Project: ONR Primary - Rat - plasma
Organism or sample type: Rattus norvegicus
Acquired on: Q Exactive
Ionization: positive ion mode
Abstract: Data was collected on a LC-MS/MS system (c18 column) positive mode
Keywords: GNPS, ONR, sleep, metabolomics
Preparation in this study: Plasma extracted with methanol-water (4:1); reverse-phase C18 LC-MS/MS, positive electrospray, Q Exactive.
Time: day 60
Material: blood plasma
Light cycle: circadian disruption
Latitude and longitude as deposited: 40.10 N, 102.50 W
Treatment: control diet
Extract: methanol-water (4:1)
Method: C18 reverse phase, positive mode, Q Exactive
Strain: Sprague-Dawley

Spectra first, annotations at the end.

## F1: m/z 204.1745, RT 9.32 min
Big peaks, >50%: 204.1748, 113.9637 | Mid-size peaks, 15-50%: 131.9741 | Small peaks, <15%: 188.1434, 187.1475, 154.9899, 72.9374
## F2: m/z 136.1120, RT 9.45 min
Big peaks, >50%: 136.1120 [C9H14N+ precursor] | Small peaks, <15%: 109.0762, 107.0858 [C8H11+ (CH3N lost)], 93.0698 [C7H9+ (C2H5N lost)], 81.9127
## F3: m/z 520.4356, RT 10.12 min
Big peaks, >50%: 177.0545 [C10H9O3+] | Mid-size peaks, 15-50%: 149.0600 [C9H9O2+], 57.0703 [C4H9+] | Small peaks, <15%: 309.1189, 233.1171 [C14H17O3+], 135.0441 [C8H7O2+], 71.0857 [C5H11+]
## F4: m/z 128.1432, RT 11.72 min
Big peaks, >50%: 128.1432 [C8H18N+ precursor] | Mid-size peaks, 15-50%: 69.0702 [C5H9+ (C3H9N lost)] | Small peaks, <15%: 94.8722, 87.0188, 75.9422, 53.9048
## F5: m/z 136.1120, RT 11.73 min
Big peaks, >50%: 136.1119 [C9H14N+ precursor] | Small peaks, <15%: 121.0881 [C8H11N+•], 112.9632, 109.0758, 108.0810 [C7H10N+ (C2H4 lost)], 107.0853 [C8H11+ (CH3N lost)], 95.0601, 91.0546 [C7H7+ (C2H7N lost)]

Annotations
F1 (204.1745): No confident match or formula.
F2 (136.1120): Ion formula C9H14N+; adduct and structure open.
F3 (520.4356): Ion C32H58NO4+, likely [M+NH4]+ of C32H54O4; structure open.
F4 (128.1432): Ion formula C8H18N+; adduct and structure open.
F5 (136.1120): Ion formula C9H14N+; adduct and structure open.
